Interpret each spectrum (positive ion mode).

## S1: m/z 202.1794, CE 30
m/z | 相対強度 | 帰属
69.0706 | 420 | C5H9+
81.0707 | 192 | C6H9+
83.0861 | 642 | C6H11+
95.0863 | 212 | C7H11+
97.0654 | 227 | C6H9O+
107.0859 | 220 | C8H11+ (C3H13NO2 lost)
109.1014 | 187 | C8H13+ (C3H11NO2 lost)
111.1173 | 294 | C8H15+ (C3H9NO2 lost)
123.1167 | 259 | C9H15+ (C2H9NO2 lost)
139.1113 | 233 | C9H15O+ (C2H9NO lost)
149.1334 | 999 | C11H17+ (2 H2O + NH3 lost)
167.1434 | 806 | C11H19O+ (H2O + NH3 lost)
184.1691 | 311 | 
202.1790 | 179 | C11H24NO2+ precursor
-> Ion formula C11H24NO2+; adduct and structure open. (p = 1.00). RT 11.1 min.

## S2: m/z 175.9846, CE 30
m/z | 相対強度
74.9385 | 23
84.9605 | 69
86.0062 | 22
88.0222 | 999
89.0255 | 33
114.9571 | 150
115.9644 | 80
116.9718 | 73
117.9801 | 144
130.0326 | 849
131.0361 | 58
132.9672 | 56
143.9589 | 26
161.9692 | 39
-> No confident match or formula. RT 11.2 min.

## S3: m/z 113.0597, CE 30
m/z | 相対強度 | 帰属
55.0551 | 97 | C4H7+ (C2H2O2 lost)
67.0553 | 686 | C5H7+ (CH2O2 lost)
70.0295 | 152 | 
71.0493 | 92 | C4H7O+ (C2H2O lost)
82.0296 | 432 | 
83.0855 | 108 | 
85.0660 | 101 | C5H9O+ (CO lost)
86.0606 | 80 | 
95.0493 | 120 | C6H7O+ (H2O lost)
96.0816 | 94 | 
113.0601 | 999 | C6H9O2+ precursor
-> Ion C6H9O2+, likely [M+H]+ of C6H8O2; structure open. (p = 0.97). RT 11.2 min.
Ranked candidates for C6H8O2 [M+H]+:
0.20 1,2-Cyclohexanedione, O=C1CCCCC1=O
0.06 3-Methyl-1,2-cyclopentanedione, CC1CCC(=O)C1=O
0.04 2-Cyclopentenecarboxylic acid, O=C(O)C1C=CCC1
0.70 not listed

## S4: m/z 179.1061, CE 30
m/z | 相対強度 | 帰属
57.0342 | 137 | C3H5O+
70.9670 | 47 | 
88.0222 | 104 | 
91.0542 | 71 | C7H7+ (C4H8O2 lost)
105.0706 | 285 | C8H9+ (C3H6O2 lost)
107.0491 | 56 | C7H7O+ (C4H8O lost)
109.0646 | 174 | C7H9O+ (C4H6O lost)
119.0495 | 52 | C8H7O+ (C3H8O lost)
133.0647 | 999 | C9H9O+ (C2H6O lost)
134.0690 | 62 | 
135.0803 | 52 | C9H11O+ (C2H4O lost)
137.0965 | 141 | C9H13O+ (C2H2O lost)
151.0749 | 585 | C9H11O2+ (C2H4 lost)
161.0965 | 538 | C11H13O+ (H2O lost)
-> Ion C11H15O2+, likely [M+H]+ of C11H14O2; structure open. (p = 0.96). RT 11.2 min.

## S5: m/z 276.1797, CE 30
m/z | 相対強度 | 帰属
57.0709 | 188 | C4H9+
95.0863 | 175 | C7H11+
107.0859 | 163 | C8H11+
111.0444 | 334 | C6H7O2+
113.0602 | 255 | C6H9O2+
121.1011 | 158 | C9H13+
127.0758 | 190 | C7H11O2+
159.1176 | 159 | C12H15+
171.1005 | 207 | 
195.1376 | 464 | 
205.1229 | 458 | C13H17O2+ (H9NO3 lost)
223.1331 | 797 | C13H19O3+ (2 H2O + NH3 lost)
235.1693 | 290 | 
241.1434 | 999 | C13H21O4+ (H2O + NH3 lost)
-> Ion C13H26NO5+, likely [M+NH4]+ of C13H22O5; structure open. (p = 0.96). RT 11.3 min.
Ranked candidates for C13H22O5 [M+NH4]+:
0.24 6-oxotridecanedioic acid, O=C(O)CCCCCCC(=O)CCCCC(=O)O
0.08 2-oxotridecanedioic acid, O=C(O)CCCCCCCCCCC(=O)C(=O)O
0.05 7-oxotridecanedioic acid, O=C(O)CCCCCC(=O)CCCCCC(=O)O
0.03 O=C(O)CCCCCCCC(=O)CCCC(=O)O (in silico)
0.60 not listed

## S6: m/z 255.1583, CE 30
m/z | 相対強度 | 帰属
81.0707 | 335 | C6H9+
95.0863 | 338 | C7H11+
107.0859 | 278 | C8H11+
111.0443 | 619 | C6H7O2+
123.0816 | 233 | C8H11O+
135.1175 | 271 | C10H15+
149.1337 | 504 | C11H17+
161.0966 | 917 | C11H13O+ (C3H10O3 lost)
167.1438 | 999 | C11H19O+ (C3H4O3 lost)
177.1289 | 345 | C12H17O+ (C2H6O3 lost)
179.1061 | 299 | 
195.1372 | 494 | 
223.1330 | 366 | C13H19O3+ (CH4O lost)
241.1434 | 346 | C13H21O4+ (CH2 lost)
-> Ion formula C14H23O4+; adduct and structure open. (p = 0.99). RT 11.3 min.

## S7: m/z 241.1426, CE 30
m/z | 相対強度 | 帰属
81.0707 | 294 | C6H9+
83.0862 | 231 | C6H11+
95.0863 | 383 | C7H11+
97.0654 | 229 | C6H9O+
107.0859 | 245 | C8H11+
109.1014 | 343 | C8H13+
111.0442 | 999 | C6H7O2+
121.1011 | 273 | C9H13+
123.0803 | 237 | C8H11O+
135.1175 | 241 | C10H15+
167.1437 | 342 | C11H19O+ (C2H2O3 lost)
177.1266 | 270 | 
195.1376 | 394 | 
223.1330 | 232 | C13H19O3+ (H2O lost)
-> Ion formula C13H21O4+; adduct and structure open. (p = 0.97). RT 11.3 min.

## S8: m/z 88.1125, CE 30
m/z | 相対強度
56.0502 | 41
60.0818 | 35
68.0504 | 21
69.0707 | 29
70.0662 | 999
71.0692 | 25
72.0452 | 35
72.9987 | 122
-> No annotation. RT 11.4 min.

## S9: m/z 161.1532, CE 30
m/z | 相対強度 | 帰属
57.0709 | 54 | C4H9+
69.0707 | 999 | C5H9+ (C4H12O2 lost)
70.0738 | 29 | 
72.0451 | 34 | 
87.0812 | 84 | C5H11O+ (C4H10O lost)
103.9396 | 24 | 
-> Ion C9H21O2+, likely [M+H]+ of C9H20O2; structure open. (p = 0.98). RT 11.4 min.

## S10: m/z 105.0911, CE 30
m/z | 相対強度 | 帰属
53.0394 | 57 | C4H5+ (CH8O2 lost)
58.0659 | 27 | 
60.0818 | 93 | 
69.0707 | 999 | C5H9+ (2 H2O lost)
70.0740 | 69 | 
72.9379 | 32 | 
73.0461 | 162 | 
79.0550 | 119 | 
91.0569 | 231 | 
95.0502 | 35 | 
103.0550 | 61 | 
-> Ion C5H13O2+, likely [M+H]+ of C5H12O2; structure open. Class: Organooxygen compounds. (p = 0.94). RT 11.4 min.
Ranked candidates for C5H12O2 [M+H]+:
0.35 neopentyl glycol, CC(C)(CO)CO
0.06 1,5-Pentanediol, OCCCCCO
0.03 CC(O)CC(C)O
0.03 3-methylbutane-1,2-diol, CC(C)C(O)CO
0.03 pentane-1,2-diol, CCCC(O)CO
0.50 not listed

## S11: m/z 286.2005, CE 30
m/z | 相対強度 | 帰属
69.0707 | 56 | C5H9+
95.0502 | 112 | C6H7O+
97.0654 | 66 | C6H9O+
107.0491 | 178 | C7H7O+
108.0381 | 51 | 
109.1014 | 122 | C8H13+
111.0810 | 61 | C7H11O+
113.0602 | 69 | C6H9O2+
119.0852 | 999 | C9H11+
135.0806 | 399 | C9H11O+
149.1337 | 54 | C11H17+
153.1982 | 49 | 
179.1425 | 53 | 
-> Ion formula C15H28NO4+; adduct and structure open. (p = 1.00). RT 11.6 min.

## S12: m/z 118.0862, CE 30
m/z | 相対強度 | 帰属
55.0551 | 146 | C4H7+ (CH5NO2 lost)
56.9431 | 88 | 
57.0709 | 239 | C4H9+ (CH3NO2 lost)
58.0659 | 152 | C3H8N+ (C2H4O2 lost)
59.0739 | 93 | 
61.0293 | 76 | C2H5O2+ (C3H7N lost)
72.0816 | 999 | C4H10N+ (CH2O2 lost)
84.9604 | 459 | 
90.9481 | 75 | 
91.0551 | 547 | 
100.1130 | 73 | 
102.9707 | 72 | 
104.9633 | 290 | 
118.0869 | 765 | C5H12NO2+ precursor
-> Ion formula C5H12NO2+; adduct and structure open. Class: Carboxylic acids and derivatives. (p = 1.00). RT 11.7 min.

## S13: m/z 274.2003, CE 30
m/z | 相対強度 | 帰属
57.0709 | 799 | C4H9+
95.0863 | 414 | C7H11+
97.1017 | 504 | C7H13+
101.0603 | 434 | C5H9O2+
121.1011 | 729 | C9H13+
137.0964 | 524 | C9H13O+
142.0291 | 453 | 
161.1335 | 587 | C12H17+
175.1490 | 617 | C13H19+ (CH9NO4 lost)
193.1238 | 755 | C12H17O2+ (C2H11NO2 lost)
203.1423 | 420 | 
214.1808 | 619 | C12H24NO2+ (C2H4O2 lost)
221.1547 | 999 | C14H21O2+ (2 H2O + NH3 lost)
-> Ion formula C14H28NO4+; adduct and structure open. (p = 0.93). RT 11.7 min.

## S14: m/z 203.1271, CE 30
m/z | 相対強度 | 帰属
55.0551 | 88 | C4H7+
69.0342 | 45 | C4H5O+
83.0863 | 176 | C6H11+
93.0707 | 60 | C7H9+
97.1018 | 563 | C7H13+
107.0859 | 237 | C8H11+ (C2H8O4 lost)
125.0966 | 999 | C8H13O+ (C2H6O3 lost)
135.0805 | 205 | C9H11O+ (CH8O3 lost)
153.0904 | 134 | 
157.1227 | 90 | C9H17O2+ (CH2O2 lost)
161.0966 | 55 | 
171.1005 | 49 | 
185.1165 | 46 | 
203.1285 | 262 | C10H19O4+ precursor
-> Ion formula C10H19O4+; adduct and structure open. May be an in-source fragment. (p = 1.00). RT 11.7 min.

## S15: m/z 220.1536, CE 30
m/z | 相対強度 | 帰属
73.0657 | 128 | C4H9O+
97.1018 | 239 | C7H13+
107.0859 | 114 | C8H11+
125.0964 | 526 | C8H13O+ (C2H9NO3 lost)
135.0803 | 148 | C9H11O+ (CH11NO3 lost)
137.1071 | 161 | 
141.0004 | 335 | 
142.0051 | 139 | 
153.0921 | 194 | C9H13O2+ (CH9NO2 lost)
157.1225 | 181 | C9H17O2+ (CH5NO2 lost)
159.1176 | 117 | 
185.1165 | 161 | 
203.1279 | 999 | C10H19O4+ (NH3 lost)
205.1228 | 103 | 
-> Ion C10H22NO4+, likely [M+NH4]+ of C10H18O4; structure open. (p = 0.97). RT 11.7 min.
Ranked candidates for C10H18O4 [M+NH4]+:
0.11 COC(=O)CCCCCCCC(=O)O
0.06 Sebacic acid, O=C(O)CCCCCCCCC(=O)O
0.83 not listed

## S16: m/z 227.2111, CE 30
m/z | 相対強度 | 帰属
57.0709 | 50 | C4H9+
61.0405 | 131 | 
69.0707 | 69 | C5H9+
71.0861 | 52 | C5H11+
73.0402 | 999 | C2H5N2O+
83.0862 | 78 | C6H11+
95.0860 | 30 | 
97.1015 | 75 | C7H13+
109.1015 | 32 | 
111.1176 | 145 | C8H15+
123.0801 | 33 | 
184.2048 | 43 | 
210.1864 | 36 | 
227.2124 | 589 | C13H27N2O+ precursor
-> Ion C13H27N2O+, likely [M+H]+ of C13H26N2O; structure open. (p = 0.70). RT 11.7 min.

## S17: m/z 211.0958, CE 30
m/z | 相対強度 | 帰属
81.0707 | 62 | C6H9+
93.0341 | 93 | C6H5O+
95.0863 | 72 | C7H11+
98.9844 | 579 | 
107.0859 | 63 | C8H11+
109.1014 | 68 | C8H13+
111.0442 | 999 | C6H7O2+
121.0651 | 129 | C8H9O+ (C3H6O3 lost)
123.1163 | 120 | C9H15+ (C2O4 lost)
139.0751 | 438 | C8H11O2+ (C3H4O2 lost)
151.1120 | 100 | 
165.0544 | 145 | C9H9O3+ (C2H6O lost)
183.0649 | 697 | C9H11O4+ (C2H4 lost)
211.0959 | 94 | C11H15O4+ precursor
-> Ion C11H15O4+, likely [M+H]+ of C11H14O4; structure open. (p = 0.99). RT 11.7 min.

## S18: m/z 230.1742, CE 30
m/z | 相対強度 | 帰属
57.0709 | 42 | C4H9+
81.0707 | 53 | C6H9+
83.0859 | 62 | C6H11+
88.0762 | 44 | C4H10NO+
95.0863 | 47 | C7H11+
149.1319 | 172 | 
158.0267 | 45 | 
166.1581 | 180 | 
167.1437 | 97 | C11H19O+ (CH5NO2 lost)
184.1689 | 104 | 
194.1534 | 87 | 
195.1376 | 48 | 
212.1644 | 999 | C12H22NO2+ (H2O lost)
213.1677 | 58 | 
-> Ion C12H24NO3+, likely [M+H]+ of C12H23NO3; structure open. (p = 0.96). RT 11.8 min.
Ranked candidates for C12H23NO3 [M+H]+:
0.21 12-amino-12-oxododecanoic acid, NC(=O)CCCCCCCCCCC(=O)O (in silico)
0.79 not listed

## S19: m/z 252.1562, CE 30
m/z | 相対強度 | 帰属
59.0502 | 62 | C3H7O+
81.0707 | 70 | C6H9+
83.0862 | 54 | C6H11+
95.0863 | 62 | C7H11+
98.9845 | 307 | 
109.1014 | 47 | C8H13+
123.0816 | 69 | C8H11O+
137.0964 | 54 | C9H13O+
141.0008 | 68 | 
197.1174 | 57 | C11H17O3+ (CH6NNa lost)
205.1229 | 48 | 
219.0457 | 71 | 
235.0975 | 93 | 
252.1580 | 999 | C12H23NNaO3+ precursor
-> Ion formula C12H23NNaO3+; adduct and structure open. Another ion of the same compound would help confirm this. (p = 0.93). RT 11.9 min.

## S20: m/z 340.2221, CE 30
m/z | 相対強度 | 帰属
58.0659 | 240 | C3H8N+
73.0402 | 45 | C2H5N2O+
97.0645 | 44 | C6H9O+
109.1025 | 32 | 
113.0602 | 28 | 
115.9217 | 25 | 
123.0816 | 31 | 
129.0551 | 24 | 
140.1441 | 82 | C9H18N+
217.1244 | 32 | 
235.1313 | 999 | C12H17N3O2+•
236.1369 | 79 | 
293.7371 | 30 | 
295.1652 | 29 | 
-> C17H30N3O4+ fits the precursor and fragments; [M+H]+ of C17H29N3O4. Structure not assigned. RT 12.0 min.

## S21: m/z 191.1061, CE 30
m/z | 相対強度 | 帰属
57.0710 | 122 | C4H9+
59.0498 | 305 | C3H7O+
84.9605 | 117 | 
93.0367 | 50 | 
113.9641 | 130 | 
127.9567 | 54 | 
128.9510 | 217 | 
135.0833 | 45 | 
145.1011 | 999 | C11H13+ (CH2O2 lost)
145.9668 | 106 | 
146.1042 | 47 | 
146.9622 | 68 | 
148.1113 | 92 | 
173.0962 | 679 | C12H13O+ (H2O lost)
-> Ion formula C12H15O2+; adduct and structure open. (p = 1.00). RT 12.0 min.
Ranked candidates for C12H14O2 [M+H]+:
0.26 Butylphthalide, CCCCC1OC(=O)c2ccccc21
0.03 3,4-dimethyl-5-phenyloxolan-2-one, CC1C(=O)OC(c2ccccc2)C1C
0.71 not listed

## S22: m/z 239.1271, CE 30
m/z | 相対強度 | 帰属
57.0345 | 51 | C3H5O+
58.0659 | 58 | 
59.0503 | 911 | C3H7O+
73.0402 | 54 | 
83.0862 | 42 | C6H11+
89.0606 | 98 | C4H9O2+
95.0863 | 90 | C7H11+
105.0338 | 808 | C7H5O+
109.1014 | 54 | C8H13+
117.0906 | 45 | C6H13O2+
121.1011 | 48 | C9H13+
123.0801 | 180 | C8H11O+
163.0753 | 999 | C10H11O2+ (C3H8O2 lost)
164.0794 | 49 | 
-> Ion C13H19O4+, likely [M+H]+ of C13H18O4; structure open. Class: Benzene and substituted derivatives. (p = 0.96). RT 12.1 min.
Ranked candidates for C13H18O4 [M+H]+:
0.10 1-(2-hydroxypropoxy)propan-2-yl benzoate, CC(O)COCC(C)OC(=O)c1ccccc1
0.90 not listed

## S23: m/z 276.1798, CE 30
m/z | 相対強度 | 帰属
57.0709 | 316 | C4H9+
71.0863 | 380 | C5H11+
79.0796 | 209 | 
83.0862 | 254 | C6H11+
89.1075 | 207 | 
111.0810 | 224 | C7H11O+
171.1026 | 307 | C9H15O3+
212.1647 | 449 | C12H22NO2+ (CH2O2 + H2O lost)
213.1483 | 999 | C12H21O3+ (CH5NO2 lost)
235.1693 | 509 | 
237.0654 | 223 | 
-> Ion formula C13H26NO5+; adduct and structure open. (p = 0.94). RT 12.1 min.

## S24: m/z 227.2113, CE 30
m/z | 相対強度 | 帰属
57.0708 | 28 | 
61.0405 | 107 | 
69.0706 | 60 | C5H9+
71.0863 | 34 | 
73.0402 | 999 | C2H5N2O+
83.0861 | 39 | 
85.1021 | 22 | 
95.0862 | 22 | 
97.1017 | 76 | C7H13+
111.1176 | 105 | C8H15+
184.2049 | 41 | 
210.1855 | 21 | 
213.0910 | 22 | 
227.2124 | 579 | C13H27N2O+ precursor
-> Ion C13H27N2O+, likely [M+H]+ of C13H26N2O; structure open. (p = 0.70). RT 12.1 min.

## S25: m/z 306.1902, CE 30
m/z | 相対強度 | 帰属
88.0762 | 206 | 
97.1017 | 201 | C7H13+
101.0603 | 637 | C5H9O2+
111.0443 | 885 | C6H7O2+
113.0591 | 163 | 
121.1011 | 142 | C9H13+
125.0963 | 999 | C8H13O+
129.0547 | 863 | C6H9O3+
143.1062 | 752 | C8H15O2+
147.0653 | 178 | C6H11O4+
152.9951 | 137 | 
169.0870 | 174 | 
207.1382 | 136 | C13H19O2+ (CH9NO4 lost)
253.1449 | 227 | C14H21O4+ (2 H2O + NH3 lost)
-> Ion formula C14H28NO6+; adduct and structure open. (p = 1.00). RT 12.1 min.

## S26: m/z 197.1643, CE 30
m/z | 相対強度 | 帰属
73.0402 | 137 | C2H5N2O+
81.0708 | 22 | C6H9+
95.0863 | 24 | C7H11+
104.9635 | 28 | 
105.9350 | 26 | 
109.1014 | 16 | C8H13+ (C3H8N2O lost)
123.0806 | 18 | C8H11O+ (C3H10N2 lost)
127.0866 | 81 | C6H11N2O+ (C5H10 lost)
132.9585 | 31 | 
137.1329 | 125 | C10H17+ (CH4N2O lost)
149.9612 | 23 | 
150.9713 | 21 | 
154.1596 | 19 | C10H20N+ (HNCO lost)
197.1647 | 999 | C11H21N2O+ precursor
-> Ion C11H21N2O+, likely [M+H]+ of C11H20N2O; structure open. (p = 0.92). RT 12.1 min.
Ranked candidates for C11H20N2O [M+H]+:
0.06 CC(C)=CCCC(C)=CCNC(N)=O (in silico)
0.05 7,7,9-trimethyl-1-oxa-3-azaspiro[4.5]dec-2-en-2-amine, CC1CC(C)(C)CC2(CN=C(N)O2)C1
0.89 not listed

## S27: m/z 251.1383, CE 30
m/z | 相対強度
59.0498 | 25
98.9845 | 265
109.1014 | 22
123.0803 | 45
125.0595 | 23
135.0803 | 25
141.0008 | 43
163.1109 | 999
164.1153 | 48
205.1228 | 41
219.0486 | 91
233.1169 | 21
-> No confident match or formula. RT 12.2 min.

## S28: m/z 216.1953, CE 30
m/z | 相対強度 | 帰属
57.0710 | 118 | C4H9+
69.0708 | 181 | C5H9+
81.0707 | 233 | C6H9+
83.0862 | 470 | C6H11+
95.0863 | 164 | C7H11+
97.1017 | 402 | C7H13+
107.0859 | 229 | C8H11+
109.1015 | 96 | C8H13+
111.0810 | 151 | C7H11O+
121.1011 | 184 | C9H13+ (C3H13NO2 lost)
125.0966 | 191 | 
163.1484 | 999 | C12H19+ (2 H2O + NH3 lost)
181.1583 | 538 | 
198.1847 | 231 | 
-> Ion formula C12H26NO2+; adduct and structure open. (p = 1.00). RT 12.2 min.

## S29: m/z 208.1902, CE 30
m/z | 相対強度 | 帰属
57.0709 | 148 | C4H9+
59.0502 | 999 | C3H7O+
71.0499 | 55 | C4H7O+
73.0657 | 55 | C4H9O+
93.0699 | 50 | C7H9+
95.0863 | 49 | C7H11+
114.9571 | 72 | 
115.1127 | 138 | C7H15O+ (C3H11NO2 lost)
115.9643 | 53 | 
117.9800 | 56 | 
132.9672 | 48 | 
143.9590 | 81 | 
149.0597 | 154 | 
161.9690 | 55 | 
-> Ion C10H26NO3+, likely [M+NH4]+ of C10H22O3; structure open. (p = 0.93). RT 12.2 min.
Ranked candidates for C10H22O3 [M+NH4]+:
0.16 1-(1-butoxypropan-2-yloxy)propan-2-ol, CCCCOCC(C)OCC(C)O
0.84 not listed

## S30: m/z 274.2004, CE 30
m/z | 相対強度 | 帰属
55.0552 | 145 | C4H7+
83.0862 | 301 | C6H11+
95.0863 | 336 | C7H11+
97.1017 | 200 | C7H13+
109.1016 | 463 | C8H13+
111.0810 | 161 | C7H11O+
133.0996 | 139 | 
135.1175 | 145 | C10H15+
151.1490 | 142 | C11H19+
175.1487 | 894 | C13H19+ (CH9NO4 lost)
193.1595 | 999 | C13H21O+ (CH7NO3 lost)
211.1685 | 487 | 
228.1967 | 236 | C13H26NO2+ (CH2O2 lost)
229.1807 | 218 | C13H25O3+ (CH3NO lost)
-> Ion formula C14H28NO4+; adduct and structure open. (p = 1.00). RT 12.2 min.

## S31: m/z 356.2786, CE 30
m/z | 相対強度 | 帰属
58.0660 | 999 | C3H8N+
81.0707 | 79 | C6H9+
84.0813 | 39 | 
115.0753 | 23 | 
123.1167 | 282 | C9H15+
140.1439 | 220 | C9H18N+
142.0725 | 21 | 
161.0967 | 59 | C11H13O+
162.9510 | 23 | 
177.0909 | 28 | 
217.1426 | 27 | 
220.1134 | 26 | 
254.2097 | 237 | 
356.2802 | 855 | C20H38NO4+ precursor
-> Ion formula C20H38NO4+; adduct and structure open. Class: Fatty Acyls. (p = 1.00). RT 12.2 min.

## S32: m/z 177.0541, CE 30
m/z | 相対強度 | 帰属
84.9604 | 36 | 
88.0222 | 21 | 
114.9571 | 21 | 
117.9801 | 20 | 
149.0232 | 999 | C8H5O3+ (C2H4 lost)
150.0271 | 44 | 
-> Ion formula C10H9O3+; adduct and structure open. May be an in-source fragment. (p = 0.96). RT 12.3 min.

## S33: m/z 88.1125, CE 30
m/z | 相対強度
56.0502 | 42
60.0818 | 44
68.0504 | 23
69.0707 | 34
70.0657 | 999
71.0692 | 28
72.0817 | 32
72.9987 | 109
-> No confident match or formula. RT 12.3 min.

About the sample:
Sample origin: Homo sapiens
MS platform: Agilent 6545 QTOF
Strain: MDA-MB-231
Extract: 80% methanol
Material: breast cancer cells
Genotype: KDM2B knockdown (shKDM2B)
Sample: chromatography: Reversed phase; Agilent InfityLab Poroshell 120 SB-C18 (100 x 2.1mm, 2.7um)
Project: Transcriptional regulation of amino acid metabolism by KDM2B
